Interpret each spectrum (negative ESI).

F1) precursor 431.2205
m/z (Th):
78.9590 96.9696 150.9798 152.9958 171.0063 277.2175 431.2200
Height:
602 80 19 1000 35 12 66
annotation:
[O3P-] [H2O4P-] - [C3H6O5P-] - - [C21H36O7P- precursor]
Call: Lipid LPA 18:3 (C21H37O7P, [M-H]-); chains and positions are not fixed. CE 27.5.

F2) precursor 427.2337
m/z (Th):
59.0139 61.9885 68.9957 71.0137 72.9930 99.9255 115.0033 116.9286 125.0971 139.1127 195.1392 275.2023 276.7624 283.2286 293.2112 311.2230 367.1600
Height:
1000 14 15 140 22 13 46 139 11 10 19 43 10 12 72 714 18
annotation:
[C2H3O2-] - - [C3H3O2-] - - [C4H3O4-] - - - - - - - [C18H29O3-] [C18H31O4-] -
Call: Composition C22H35O8-; not identified further. CE 27.5.

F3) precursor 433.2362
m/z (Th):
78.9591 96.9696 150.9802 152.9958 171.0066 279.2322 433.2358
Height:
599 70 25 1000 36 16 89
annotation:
[O3P-] [H2O4P-] - [C3H6O5P-] - - [C21H38O7P- precursor]
Call: C21H38O7P-; most likely C21H39O7P as [M-H]-. No structure assigned. Likely class: Glycerophospholipids. CE 27.5.

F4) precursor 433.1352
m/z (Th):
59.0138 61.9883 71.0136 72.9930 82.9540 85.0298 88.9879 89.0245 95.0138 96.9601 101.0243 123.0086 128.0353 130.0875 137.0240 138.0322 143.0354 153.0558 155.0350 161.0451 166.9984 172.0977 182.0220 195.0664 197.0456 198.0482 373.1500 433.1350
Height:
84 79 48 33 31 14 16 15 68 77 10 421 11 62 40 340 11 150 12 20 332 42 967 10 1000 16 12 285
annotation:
[C2H3O2-] - [C3H3O2-] - - - - - [C5H3O2-] - - - - - [C7H5O3-] [C7H6O3-•] - [C8H9O3-] - - - - [C8H6O5-•] - [C9H9O5-] - - [C18H25O12- precursor]
Call: C18H25O12-; most likely C18H26O12 as [M-H]-. No structure assigned. CE 27.5.
Structure candidates for C18H26O12 [M-H]-, most likely first: COc1cc(C(=O)OCC(O)COC2OC(CO)C(O)C(O)C2O)cc(OC)c1O (in silico) 10%; COc1cc(C(=O)O)cc(OC)c1OC(CO)COC1OC(CO)C(O)C(O)C1O (in silico) 4%; something else 86%

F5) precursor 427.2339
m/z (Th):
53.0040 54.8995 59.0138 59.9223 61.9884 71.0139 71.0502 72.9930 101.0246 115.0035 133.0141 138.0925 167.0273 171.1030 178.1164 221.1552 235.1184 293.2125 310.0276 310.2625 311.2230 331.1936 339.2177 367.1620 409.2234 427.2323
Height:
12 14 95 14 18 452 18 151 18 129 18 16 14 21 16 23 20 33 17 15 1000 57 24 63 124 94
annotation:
- - [C2H3O2-] - - [C3H3O2-] - [C2HO3-] - [C4H3O4-] - - - - - - - - - - [C18H31O4-] - - - [C22H33O7-] [C22H35O8- precursor]
Call: C22H35O8-; most likely C22H36O8 as [M-H]-. No structure assigned. CE 27.5.

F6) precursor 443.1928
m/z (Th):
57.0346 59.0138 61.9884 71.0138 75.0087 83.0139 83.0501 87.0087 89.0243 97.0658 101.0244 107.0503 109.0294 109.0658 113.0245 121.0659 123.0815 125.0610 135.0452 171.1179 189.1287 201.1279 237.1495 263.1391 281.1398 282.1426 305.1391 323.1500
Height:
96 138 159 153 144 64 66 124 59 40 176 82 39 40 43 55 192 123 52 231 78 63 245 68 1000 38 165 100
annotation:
[C3H5O-] [C2H3O2-] - [C3H3O2-] [C2H3O3-] [C4H3O2-] [C5H7O-] [C3H3O3-] [C3H5O3-] [C6H9O-] [C4H5O3-] [C7H7O-] - [C7H9O-] [C5H5O3-] [C8H9O-] [C8H11O-] [C7H9O2-] [C8H7O2-] [C13H15-] [C13H17O-] [C14H17O-] [C14H21O3-] - [C15H21O5-] - [C17H21O5-] [C17H23O6-]
Call: Composition C21H31O10-; not identified further. Likely class: Prenol lipids. CE 27.5.

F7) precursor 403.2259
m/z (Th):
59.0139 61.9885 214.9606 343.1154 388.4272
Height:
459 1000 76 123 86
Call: Unassigned. CE 27.5.

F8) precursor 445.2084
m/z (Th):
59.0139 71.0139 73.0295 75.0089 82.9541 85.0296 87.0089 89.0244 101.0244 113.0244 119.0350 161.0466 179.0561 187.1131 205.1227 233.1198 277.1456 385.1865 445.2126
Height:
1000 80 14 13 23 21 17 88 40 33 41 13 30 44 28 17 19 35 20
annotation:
[C2H3O2-] [C3H3O2-] - - - - - [C3H5O3-] [C4H5O3-] - [C4H7O4-] - - [C13H15O-] - - - - -
Call: C21H33O10-; most likely C21H34O10 as [M-H]-. No structure assigned. Likely class: Prenol lipids. CE 27.5.
Structure candidates, most likely first: CC(C=CC1(O)C(C)(C)CC(OC2OC(CO)C(O)C(O)C2O)CC1(C)O)=CC(=O)O as [M-H]- 5%; CC(=O)C=CC=C1C(C)(C)CC(OC2OC(CO)C(O)C(O)C2O)CC1(C)O as [M+HCOO]- 4%; CC(=CCC(COC1OC(CO)C(O)C(O)C1O)C(C)C(=O)O)CC1CC(C)C(=O)O1 as [M-H]- 3%; something else 88%

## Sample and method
Source given for the study: Manihot esculenta
Instrument: Q Exactive
Study: Reference metabolome of Manihot esculenta, several tissues, redundant spectra removed
